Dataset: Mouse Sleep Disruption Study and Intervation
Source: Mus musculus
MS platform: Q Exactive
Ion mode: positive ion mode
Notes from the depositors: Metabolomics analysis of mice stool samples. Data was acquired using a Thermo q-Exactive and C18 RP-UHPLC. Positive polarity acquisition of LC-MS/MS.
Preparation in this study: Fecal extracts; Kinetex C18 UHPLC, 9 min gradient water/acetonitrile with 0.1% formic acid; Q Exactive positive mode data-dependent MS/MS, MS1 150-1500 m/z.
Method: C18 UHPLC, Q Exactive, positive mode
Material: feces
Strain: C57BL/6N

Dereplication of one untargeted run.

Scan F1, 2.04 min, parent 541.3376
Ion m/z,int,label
84.0808,652,C5H10N+
98.0964,763,C6H12N+
100.0757,324,
112.1120,3506,C7H14N+
129.1385,2949,C7H17N2+
151.0752,978,C9H11O2+
155.1177,674,C8H15N2O+
191.0701,9999,C11H11O3+
192.0735,1086,
206.1176,545,C12H16NO2+
247.1437,551,C14H19N2O2+
248.1276,2008,C14H18NO3+
277.1905,442,C16H25N2O2+
303.1695,441,C17H23N2O3+
319.2014,635,C18H27N2O3+
362.2435,696,C20H32N3O3+ (loss of C10H13NO2)
377.2545,1187,C20H33N4O3+ (loss of C10H12O2)
541.3380,5800,precursor
Assignment: C30H45N4O5+; most likely C30H44N4O5 as [M+H]+. No structure assigned. Estimated probability 0.90.

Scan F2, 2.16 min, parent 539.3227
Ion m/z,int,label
84.0808,1186,C5H10N+
98.0964,1521,C6H12N+
112.1120,6845,C7H14N+
129.1385,9789,C7H17N2+
147.0440,7323,C9H7O2+
151.0753,1626,C9H11O2+
155.1177,1865,C8H15N2O+
191.0701,9110,C11H11O3+
192.0736,953,
204.1019,2563,C12H14NO2+
247.1437,2245,C14H19N2O2+
248.1276,5537,C14H18NO3+
275.1747,1261,C16H23N2O2+
319.2011,3237,C18H27N2O3+
360.2281,1031,C20H30N3O3+ (loss of C10H13NO2)
375.2375,1625,C20H31N4O3+ (loss of C10H12O2)
393.2860,1141,C21H37N4O3+ (loss of C9H6O2)
539.3225,9999,precursor
Assignment: C30H43N4O5+; most likely C30H42N4O5 as [M+H]+. No structure assigned. Estimated probability 0.98.
Structure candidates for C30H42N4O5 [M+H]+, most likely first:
- COc1ccc(C=CC(=O)N2CCCCNCCCNC(c3ccc(O)cc3)CC(=O)NCCC2)cc1OC (in silico) (0.13)
- not listed (0.87)

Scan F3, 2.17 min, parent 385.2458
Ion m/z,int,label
70.0654,9999,C4H8N+
71.0688,389,
72.0811,1460,C4H10N+
84.0810,382,
86.0965,2492,C5H12N+
110.0713,306,
116.0707,480,C5H10NO2+
120.0809,302,
129.1022,1942,C6H13N2O+
143.1178,419,C7H15N2O+
183.1490,401,C10H19N2O+
215.1393,2206,C10H19N2O3+ (loss of C8H14N2O2)
229.1546,7953,C11H21N2O3+ (loss of C7H12N2O2)
230.1581,1150,
Assignment: C18H33N4O5+; most likely C18H32N4O5 as [M+H]+. No structure assigned. Likely class: Polypeptides. Estimated probability 0.99.
Structure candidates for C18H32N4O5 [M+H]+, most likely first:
- CC(C)CC(NC(=O)C1CCCN1C(=O)CNC(=O)C(N)C(C)C)C(=O)O (in silico) (0.04)
- CCC(C)C(NC(=O)C1CCCN1C(=O)CNC(=O)C(N)C(C)C)C(=O)O (in silico) (0.04)
- CCC(C)C(NC(=O)C1CCCN1C(=O)C(NC(=O)CN)C(C)C)C(=O)O (in silico) (0.03)
- not listed (0.89)

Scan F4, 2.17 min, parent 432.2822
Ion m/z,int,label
70.0654,2622,
72.0811,1328,
74.0602,392,
86.0965,5688,
87.0440,585,C4H7O2+
89.0597,9999,C4H9O2+
90.0629,396,
120.0807,604,
132.1018,809,
133.0859,5639,C6H13O3+
173.1284,568,
177.1121,1376,C8H17O4+
201.1231,958,
203.1393,752,
215.1393,696,
229.1185,1077,
243.1338,446,
415.2550,1139,C18H39O10+ (loss of NH3)
Assignment: Ion formula C18H42NO10+; adduct and structure open. Likely class: Organooxygen compounds. Estimated probability 1.00.

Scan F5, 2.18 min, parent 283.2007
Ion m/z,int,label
70.0653,559,C4H8N+
72.0809,469,C4H10N+
82.0653,8485,C5H8N+
83.0685,440,
84.0809,9999,C5H10N+ (loss of C10H17NO3)
85.0841,640,
86.0965,1031,C5H12N+ (loss of C10H15NO3)
98.0599,803,C5H8NO+ (loss of C10H19NO2)
120.0808,633,C8H10N+ (loss of C7H17NO3)
130.0862,2671,C6H12NO2+ (loss of C9H15NO)
154.1227,1098,C9H16NO+ (loss of C6H11NO2)
156.1384,686,C9H18NO+ (loss of C6H9NO2)
202.1592,833,C14H20N+ (loss of CH7NO3)
219.1857,3112,C14H23N2+ (loss of CH2O2 + H2O)
220.1885,393,
237.1960,5659,C14H25N2O+ (loss of CH2O2)
238.2001,853,
283.2007,6064,precursor
Assignment: Ion formula C15H27N2O3+; adduct and structure open. Estimated probability 0.96.

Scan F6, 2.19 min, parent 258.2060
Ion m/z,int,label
70.0654,306,C4H8N+ (loss of C10H20O3)
81.0700,146,
95.0855,148,
222.1853,821,C14H24NO+ (loss of 2 H2O)
223.1887,138,
240.1956,4226,C14H26NO2+ (loss of H2O)
241.1990,757,
258.2060,9999,precursor
Assignment: C14H28NO3+; most likely C14H27NO3 as [M+H]+. No structure assigned. Estimated probability 0.95.
Structure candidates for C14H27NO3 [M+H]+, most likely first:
- CC1NC(CCCCCCCC(=O)O)CCC1O (0.21)
- not listed (0.79)

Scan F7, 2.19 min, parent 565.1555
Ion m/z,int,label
70.0654,2890,
86.0965,3437,
295.0597,5331,C17H11O5+
307.0593,3964,C18H11O5+
325.0704,8227,C18H13O6+
337.0701,4519,C19H13O6+
349.0705,5722,
361.0705,2442,
379.0811,9999,
380.0842,2593,
391.0812,4829,
397.0922,3444,C21H17O8+ (loss of C5H12O6)
409.0919,6987,
427.1024,6093,C22H19O9+ (loss of C4H10O5)
433.0918,3156,C24H17O8+ (loss of C2H12O6)
451.1023,2497,C24H19O9+ (loss of C2H10O5)
469.1129,2956,C24H21O10+ (loss of C2H8O4)
511.1231,4292,C26H23O11+ (loss of 3 H2O)
Assignment: C26H28O14, seen as [M+H]+. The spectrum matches Isoschaftoside, O=c1cc(-c2ccc(O)cc2)oc2c(C3OC(CO)C(O)C(O)C3O)c(O)c(C3OCC(O)C(O)C3O)c(O)c12 (MSI level 2). Belongs to Phenylpropanoids and polyketides > Flavonoids.

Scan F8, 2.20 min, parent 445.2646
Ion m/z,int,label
70.0654,1843,C4H8N+
72.0810,4736,C4H10N+
84.0444,700,C4H6NO+
84.0807,556,C5H10N+
86.0965,9999,C5H12N+
89.0597,554,C4H9O2+
103.0388,690,C4H7O3+
120.0808,572,C8H10N+
132.1019,1084,C6H14NO2+
157.1334,699,C8H17N2O+
171.1490,1014,C9H19N2O+
185.1287,542,C9H17N2O2+
187.1075,705,C8H15N2O3+
200.1381,701,C9H18N3O2+
201.1237,522,C9H17N2O3+
203.1394,577,C9H19N2O3+
215.1388,1120,C10H19N2O3+
243.1335,1671,C11H19N2O4+
Assignment: C20H37N4O7+; most likely C20H36N4O7 as [M+H]+. No structure assigned. Estimated probability 0.92.
Structure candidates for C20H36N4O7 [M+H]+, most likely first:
- CCC(C)C(NC(=O)C(C)NC(=O)C(CCC(=O)O)NC(=O)C(N)CC(C)C)C(=O)O (in silico) (0.10)
- not listed (0.90)

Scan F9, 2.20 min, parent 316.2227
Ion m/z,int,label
70.0654,336,
86.0965,8935,C5H12N+
87.0998,447,
132.1019,707,C6H14NO2+ (loss of C9H16N2O2)
149.0598,400,C9H9O2+ (loss of C6H21N3O2)
157.1336,9999,C8H17N2O+ (loss of C7H13NO3)
158.1373,863,
185.1284,2732,C9H17N2O2+ (loss of C6H13NO2)
186.1321,318,
Assignment: C15H30N3O4+; most likely C15H29N3O4 as [M+H]+. No structure assigned. Estimated probability 1.00.
Structure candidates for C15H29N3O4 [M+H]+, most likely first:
- Ala-Ile-Ile, CCC(C)C(NC(=O)C(NC(=O)C(C)N)C(C)CC)C(=O)O (0.08)
- Ala-Ile-Leu, CCC(C)C(NC(=O)C(C)N)C(=O)NC(CC(C)C)C(=O)O (0.06)
- Ala-Leu-Ile, CCC(C)C(NC(=O)C(CC(C)C)NC(=O)C(C)N)C(=O)O (0.05)
- Ala-Leu-Leu, CC(C)CC(NC(=O)C(CC(C)C)NC(=O)C(C)N)C(=O)O (0.03)
- not listed (0.78)

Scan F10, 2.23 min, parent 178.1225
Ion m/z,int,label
58.0656,1993,C3H8N+ (loss of C8H8O)
59.0734,169,
91.0542,1158,C7H7+ (loss of C4H9NO)
117.0333,235,
119.0491,4775,C8H7O+ (loss of C3H9N)
120.0524,417,
128.9505,229,
131.0855,151,
145.0283,769,
146.9612,160,
178.1226,9999,precursor
Assignment: Ion formula C11H16NO+; adduct and structure open. Estimated probability 1.00.
Structure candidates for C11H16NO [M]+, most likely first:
- (3-formylphenyl)methyl-trimethylazanium, C[N+](C)(C)Cc1cccc(C=O)c1 (0.34)
- (2-formylphenyl)methyl-trimethylazanium, C[N+](C)(C)Cc1ccccc1C=O (0.27)
- trimethyl(phenacyl)azanium, C[N+](C)(C)CC(=O)c1ccccc1 (0.16)
- (4-formylphenyl)methyl-trimethylazanium, C[N+](C)(C)Cc1ccc(C=O)cc1 (0.04)
- not listed (0.19)

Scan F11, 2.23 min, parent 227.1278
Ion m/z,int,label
119.0855,572,C9H11+ (loss of C3H8O4)
121.1011,9999,C9H13+ (loss of C3H6O4)
122.1044,1022,
135.1167,444,C10H15+ (loss of C2H4O4)
145.1012,369,
149.0962,493,C10H13O+ (loss of C2H6O3)
163.1117,2358,C11H15O+ (loss of CH2O2 + H2O)
181.1222,1372,C11H17O2+ (loss of CH2O2)
191.1065,2073,C12H15O2+ (loss of 2 H2O)
192.1111,300,
209.1172,597,C12H17O3+ (loss of H2O)
227.1277,1045,precursor
Assignment: Ion formula C12H19O4+; adduct and structure open. Estimated probability 1.00.

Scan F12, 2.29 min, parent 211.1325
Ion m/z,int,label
69.0702,1328,C5H9+ (loss of C7H10O3)
81.0699,1064,C6H9+ (loss of C6H10O3)
91.0542,1145,C7H7+ (loss of C5H12O3)
93.0699,1493,C7H9+ (loss of C5H10O3)
105.0698,1339,C8H9+ (loss of C4H10O3)
109.0648,1066,C7H9O+ (loss of C5H10O2)
124.0756,3349,
133.1010,9999,C10H13+ (loss of C2H6O3)
134.1045,1335,
137.0594,1144,C8H9O2+ (loss of C4H10O)
147.1166,2242,C11H15+ (loss of CH2O2 + H2O)
151.1116,6635,C10H15O+ (loss of C2H4O2)
155.0702,1899,C8H11O3+ (loss of C4H8)
164.1069,1874,
175.1118,1091,C12H15O+ (loss of 2 H2O)
192.1012,1061,
193.1220,2905,C12H17O2+ (loss of H2O)
211.1307,1875,precursor
Assignment: C12H19O3+; most likely C12H18O3 as [M+H]+. No structure assigned. Estimated probability 0.95.
Structure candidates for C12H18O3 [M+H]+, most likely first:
- Jasmonic acid, CCC=CCC1C(=O)CCC1CC(=O)O (0.27)
- Botryosphaerinone, CCC=CCC1CC(=O)CC1CC(=O)O (0.04)
- CCC=CCC12OC1CCC2CC(=O)O (0.03)
- not listed (0.66)

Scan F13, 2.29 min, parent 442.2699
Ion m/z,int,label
70.0654,448,C4H8N+
72.0810,4980,C4H10N+
86.0965,405,C5H12N+
107.0490,1348,C7H7O+
112.1119,383,
149.0596,646,C9H9O2+
205.1333,1887,C12H17N2O+
206.1174,9999,C12H16NO2+
207.1207,1280,
220.1331,818,C13H18NO2+
223.1441,327,
276.2064,823,C16H26N3O+ (loss of C9H10O3)
277.1886,734,
294.2166,535,C16H28N3O2+ (loss of C9H8O2)
425.2427,662,C25H33N2O4+ (loss of NH3)
442.2696,5117,precursor
Assignment: C25H36N3O4+; most likely C25H35N3O4 as [M+H]+. No structure assigned. Estimated probability 0.97.
Structure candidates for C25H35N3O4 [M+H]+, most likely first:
- NCCCCN(CCCNC(=O)CCc1ccc(O)cc1)C(=O)CCc1ccc(O)cc1 (in silico) (0.17)
- O=C(CCc1ccc(O)cc1)NCCCCNCCCNC(=O)CCc1ccc(O)cc1 (in silico) (0.03)
- not listed (0.80)

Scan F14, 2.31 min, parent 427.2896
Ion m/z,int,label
70.0654,9999,C4H8N+
71.0687,362,
72.0810,2372,C4H10N+
84.0809,312,
86.0965,1651,C5H12N+
104.0528,399,
116.0706,309,
120.0806,738,C8H10N+
171.1490,711,C9H19N2O+
183.1487,341,
185.1645,707,C10H21N2O+
213.1595,471,C11H21N2O2+
215.1391,4533,C10H19N2O3+
216.1428,421,
229.1545,7836,C11H21N2O3+ (loss of C10H18N2O2)
230.1580,1085,
279.1325,541,
Assignment: C21H39N4O5+; most likely C21H38N4O5 as [M+H]+. No structure assigned. Likely class: Polypeptides. Estimated probability 0.99.

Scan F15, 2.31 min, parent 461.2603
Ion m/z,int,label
70.0654,1446,C4H8N+
72.0810,1151,C4H10N+
74.0603,354,
84.0445,439,C4H6NO+
86.0965,9999,C5H12N+
87.0996,480,
101.0709,377,
132.1019,768,C6H14NO2+
171.0764,518,C7H11N2O3+
173.1283,700,C8H17N2O2+
187.1439,486,C9H19N2O2+
189.0869,743,C7H13N2O4+
199.0711,624,C8H11N2O4+
201.1236,597,C9H17N2O3+
217.0818,1472,C8H13N2O5+
242.1496,420,C11H20N3O3+
245.1857,1213,C12H25N2O3+
312.1542,437,C14H22N3O5+ (loss of C6H15NO3)
Assignment: C20H37N4O8+; most likely C20H36N4O8 as [M+H]+. No structure assigned. Estimated probability 0.97.

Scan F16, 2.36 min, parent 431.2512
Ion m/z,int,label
70.0654,3281,C4H8N+
72.0810,1737,C4H10N+
84.0808,639,C5H10N+
86.0965,9999,C5H12N+
87.0995,657,
120.0804,599,C8H10N+
129.1022,480,C6H13N2O+
132.1016,854,C6H14NO2+
143.1177,523,C7H15N2O+
157.1337,710,C8H17N2O+
159.0765,477,C6H11N2O3+
159.0919,768,C10H11N2+
185.1649,470,C10H21N2O+
187.0712,822,C7H11N2O4+
201.1232,1225,C9H17N2O3+
203.1022,577,C8H15N2O4+
245.1851,702,C12H25N2O3+ (loss of C7H10N2O4)
300.1527,596,
Assignment: C19H35N4O7+; most likely C19H34N4O7 as [M+H]+. No structure assigned. Estimated probability 0.93.

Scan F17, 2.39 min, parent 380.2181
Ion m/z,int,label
56.0499,354,
70.0654,1584,C4H8N+
72.0810,808,C4H10N+
74.0602,1330,C3H8NO+
84.0445,475,C4H6NO+
84.0810,611,C5H10N+
86.0965,6064,C5H12N+
101.0710,1506,C4H9N2O+
120.0442,408,C7H6NO+
120.0808,1498,C8H10N+
142.1227,1173,C8H16NO+
143.1178,460,C7H15N2O+
166.0865,1100,C9H12NO2+
187.1440,9999,C9H19N2O2+ (loss of C10H11NO3)
188.1476,1045,
215.1391,3010,C10H19N2O3+ (loss of C9H11NO2)
221.1286,872,C12H17N2O2+ (loss of C7H13NO3)
267.1335,973,C13H19N2O4+ (loss of C6H11NO)
Assignment: C19H30N3O5+; most likely C19H29N3O5 as [M+H]+. No structure assigned. Likely class: Polypeptides. Estimated probability 0.98.
Structure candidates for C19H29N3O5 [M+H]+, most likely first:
- Thr-Ile-Phe, CCC(C)C(NC(=O)C(N)C(C)O)C(=O)NC(Cc1ccccc1)C(=O)O (0.44)
- Thr-Leu-Phe, CC(C)CC(NC(=O)C(N)C(C)O)C(=O)NC(Cc1ccccc1)C(=O)O (0.07)
- not listed (0.49)

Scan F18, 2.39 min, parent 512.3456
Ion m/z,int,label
70.0654,4897,C4H8N+
72.0811,1096,C4H10N+
86.0964,3562,C5H12N+
120.0807,449,C8H10N+
140.0696,304,
187.1076,9999,C8H15N2O3+
188.1110,845,
199.1803,2190,C11H23N2O+
200.1837,316,
227.1754,3049,C12H23N2O2+
228.1789,456,
286.1756,472,C13H24N3O4+
327.1334,666,
Assignment: C25H46N5O6+; most likely C25H45N5O6 as [M+H]+. No structure assigned. Likely class: Polypeptides. Estimated probability 0.91.

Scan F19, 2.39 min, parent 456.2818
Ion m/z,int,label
70.0654,8774,C4H8N+
71.0686,313,
72.0811,755,C4H10N+
84.0809,492,C5H10N+
86.0965,4294,C5H12N+
116.0704,396,
141.1017,358,
155.1178,815,C8H15N2O+
183.1127,673,C9H15N2O2+
183.1486,584,C10H19N2O+
200.1391,3701,C9H18N3O2+
213.0872,329,
228.1339,1119,C10H18N3O3+
229.1545,9999,C11H21N2O3+
230.1579,1249,
Assignment: Ion formula C21H38N5O6+; adduct and structure open. Likely class: Polypeptides. Estimated probability 0.99.

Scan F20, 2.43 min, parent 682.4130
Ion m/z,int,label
70.0654,6533,C4H8N+
72.0810,9999,C4H10N+
86.0965,1542,C5H12N+
157.0972,2597,C7H13N2O2+
169.1335,4069,C9H17N2O+
185.0919,4167,C8H13N2O3+
187.1075,4687,C8H15N2O3+
197.1282,3872,C10H17N2O2+
266.1495,2420,C13H20N3O3+
284.1598,8349,C13H22N3O4+
285.1625,1040,
310.2115,1661,C16H28N3O3+
369.2496,1327,
397.2443,5580,
398.2470,1224,
468.3183,1209,
496.3124,4350,C24H42N5O6+ (loss of C8H14N2O3)
497.3146,1324,
Assignment: C32H56N7O9+; most likely C32H55N7O9 as [M+H]+. No structure assigned. Likely class: Polypeptides. Estimated probability 0.97.

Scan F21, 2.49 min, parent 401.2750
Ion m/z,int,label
70.0655,1699,C4H8N+
72.0810,3855,C4H10N+
86.0965,9999,C5H12N+
87.0997,484,
116.0708,445,C5H10NO2+
129.1020,1387,C6H13N2O+
132.1016,443,C6H14NO2+
143.1178,483,C7H15N2O+
157.0969,699,C7H13N2O2+
159.0919,425,C10H11N2+
170.0597,522,C11H8NO+
171.1133,439,C8H15N2O2+
185.1647,1351,C10H21N2O+
213.1605,586,C11H21N2O2+ (loss of C8H16N2O3)
215.1381,596,C10H19N2O3+ (loss of C9H18N2O2)
231.1708,426,C11H23N2O3+ (loss of C8H14N2O2)
245.1855,1065,C12H25N2O3+ (loss of C7H12N2O2)
270.1804,692,C13H24N3O3+ (loss of C6H13NO2)
Assignment: C19H37N4O5+; most likely C19H36N4O5 as [M+H]+. No structure assigned. Estimated probability 1.00.

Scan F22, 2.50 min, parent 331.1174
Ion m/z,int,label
86.0964,423,
120.0808,309,
123.0440,1495,C7H7O2+
149.0596,9999,C9H9O2+ (loss of C9H10O4)
150.0632,961,
161.0596,673,C10H9O2+ (loss of C8H10O4)
165.0545,1001,C9H9O3+ (loss of C9H10O3)
295.0955,804,C18H15O4+ (loss of 2 H2O)
313.1060,829,C18H17O5+ (loss of H2O)
Assignment: C18H19O6+; most likely C18H18O6 as [M+H]+. No structure assigned. Estimated probability 0.98.
Structure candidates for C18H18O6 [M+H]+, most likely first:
- 3,4-bis[(3,4-dihydroxyphenyl)methyl]oxolan-2-one, O=C1OCC(Cc2ccc(O)c(O)c2)C1Cc1ccc(O)c(O)c1 (0.13)
- O=C1OCC(Cc2cc(O)cc(O)c2)C1Cc1cc(O)cc(O)c1 (in silico) (0.06)
- not listed (0.81)

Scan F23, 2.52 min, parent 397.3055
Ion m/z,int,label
70.0654,4006,C4H8N+
72.0810,9999,C4H10N+
84.0444,945,C4H6NO+
84.0808,1174,C5H10N+
86.0965,4289,C5H12N+
89.1073,6205,C4H13N2+
95.0853,936,C7H11+
98.0599,928,C5H8NO+
110.0713,1066,
116.0705,485,C5H10NO2+
120.0807,2088,C8H10N+
201.1236,506,C9H17N2O3+ (loss of C13H24O)
344.2581,546,C22H34NO2+ (loss of 2 H2O + NH3)
361.2852,915,C22H37N2O2+ (loss of 2 H2O)
362.2689,1025,C22H36NO3+ (loss of H2O + NH3)
379.2944,2888,C22H39N2O3+ (loss of H2O)
380.2986,857,
397.3063,4089,precursor
Assignment: C22H41N2O4+; most likely C22H40N2O4 as [M+H]+. No structure assigned. Estimated probability 0.86.

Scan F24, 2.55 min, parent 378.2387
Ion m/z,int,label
70.0654,488,C4H8N+
72.0810,4648,C4H10N+
86.0964,9999,C5H12N+
87.0997,564,
120.0807,946,C8H10N+
166.0861,603,C9H12NO2+
185.1646,8383,C10H21N2O+ (loss of C10H11NO3)
186.1682,885,
213.1595,2649,C11H21N2O2+ (loss of C9H11NO2)
214.1630,302,
257.1032,803,
279.1696,367,
Assignment: C20H32N3O4+; most likely C20H31N3O4 as [M+H]+. No structure assigned. Likely class: Polypeptides. Estimated probability 0.99.
Structure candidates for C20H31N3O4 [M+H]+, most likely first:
- Ile-Val-Phe, CCC(C)C(N)C(=O)NC(C(=O)NC(Cc1ccccc1)C(=O)O)C(C)C (0.44)
- Leu-Val-Phe, CC(C)CC(N)C(=O)NC(C(=O)NC(Cc1ccccc1)C(=O)O)C(C)C (0.04)
- Val-Ile-Phe, CCC(C)C(NC(=O)C(N)C(C)C)C(=O)NC(Cc1ccccc1)C(=O)O (0.03)
- not listed (0.49)

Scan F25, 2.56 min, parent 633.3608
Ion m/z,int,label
70.0654,9999,C4H8N+
72.0810,2124,C4H10N+
86.0965,818,C5H12N+
120.0807,583,C8H10N+
136.0756,1720,C8H10NO+
169.1334,8822,C9H17N2O+
170.1370,705,
193.0971,1406,C10H13N2O2+
197.1283,6493,C10H17N2O2+
198.1317,840,
217.1546,1437,C10H21N2O3+
221.0919,584,C11H13N2O3+
296.1955,1567,C15H26N3O3+
318.1444,1680,C16H20N3O4+
389.2182,457,
413.2756,2010,C20H37N4O5+
417.2129,947,C21H29N4O5+
516.2820,492,C26H38N5O6+ (loss of C5H11NO2)
Assignment: C31H49N6O8+; most likely C31H48N6O8 as [M+H]+. No structure assigned. Likely class: Polypeptides. Estimated probability 0.95.
Structure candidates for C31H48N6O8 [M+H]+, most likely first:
- CC(C)C(NC(=O)C(NC(=O)C(NC(=O)C1CCCN1C(=O)C(Cc1ccc(O)cc1)NC(=O)CN)C(C)C)C(C)C)C(=O)O (in silico) (0.22)
- not listed (0.78)

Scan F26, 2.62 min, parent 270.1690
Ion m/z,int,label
69.0701,374,
70.0653,663,C4H8N+
81.0700,642,C6H9+ (loss of C8H15NO4)
84.0807,1835,C5H10N+ (loss of C9H14O4)
86.0965,1150,C5H12N+ (loss of C9H12O4)
93.0698,355,
95.0853,726,C7H11+ (loss of C7H13NO4)
107.0490,807,C7H7O+ (loss of C7H17NO3)
107.0855,336,
110.0598,364,
112.1120,1014,C7H14N+ (loss of C7H10O4)
138.0910,393,
145.1011,339,
158.1173,677,C8H16NO2+ (loss of C6H8O2)
191.0712,1092,
252.1590,9999,C14H22NO3+ (loss of H2O)
253.1639,1820,
270.1694,8642,precursor
Assignment: Ion formula C14H24NO4+; adduct and structure open. Estimated probability 0.99.

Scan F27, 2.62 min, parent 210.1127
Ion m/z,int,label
81.0337,682,C5H5O+ (loss of C6H11NO2)
81.0699,385,
84.9597,842,
93.0699,433,C7H9+ (loss of C4H7NO3)
95.0491,464,C6H7O+ (loss of C5H9NO2)
95.0855,734,C7H11+ (loss of C4H5NO3)
96.0808,434,C6H10N+ (loss of C5H6O3)
123.0804,742,C8H11O+ (loss of C3H5NO2)
124.0756,9999,C7H10NO+ (loss of C4H6O2)
125.0787,823,
150.0665,587,
152.0065,414,
164.1068,1887,C10H14NO+ (loss of CH2O2)
165.0902,645,C10H13O2+ (loss of CH3NO)
168.0770,851,
192.1018,1360,C11H14NO2+ (loss of H2O)
193.1222,460,
210.1123,3630,precursor
Assignment: Ion formula C11H16NO3+; adduct and structure open. Estimated probability 1.00.

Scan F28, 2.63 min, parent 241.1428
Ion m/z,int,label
69.0337,2622,C4H5O+ (loss of C9H16O3)
69.0704,1725,C5H9+ (loss of C8H12O4)
81.0699,1727,C6H9+ (loss of C7H12O4)
83.0492,4033,C5H7O+ (loss of C8H14O3)
93.0700,1631,C7H9+ (loss of C6H12O4)
95.0855,2042,C7H11+ (loss of C6H10O4)
107.0490,6835,C7H7O+ (loss of C6H14O3)
111.0804,2566,C7H11O+ (loss of C6H10O3)
124.0758,1817,
129.0543,1288,C6H9O3+ (loss of C7H12O)
139.1116,7680,C9H15O+ (loss of C4H6O3)
143.0700,1335,C7H11O3+ (loss of C6H10O)
157.0859,1688,C8H13O3+ (loss of C5H8O)
164.1070,1963,
167.1067,9999,C10H15O2+ (loss of C3H6O2)
192.1023,2595,
195.1379,1301,C12H19O2+ (loss of CH2O2)
241.1426,6547,precursor
Assignment: C13H21O4+; most likely C13H20O4 as [M+H]+. No structure assigned. Estimated probability 0.80.

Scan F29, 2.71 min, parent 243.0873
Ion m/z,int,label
123.0438,70,
133.0643,59,
172.0867,1516,C10H10N3+ (loss of C2HNO2)
173.0903,164,
174.1029,53,
190.0971,89,
192.1014,68,
197.0117,55,
198.0659,196,C11H8N3O+ (loss of CH3NO)
200.0815,366,C11H10N3O+ (loss of HNCO)
201.0849,51,
216.0766,1445,C11H10N3O2+ (loss of HCN)
217.0800,197,
218.0929,80,
243.0873,9999,precursor
Assignment: [M+H]+, C12H10N4O2, c1(C)cc2nc3c(O)nc(O)nc3nc2cc1C, lumichrome [level 2]. (Organoheterocyclic compounds / Pteridines and derivatives)
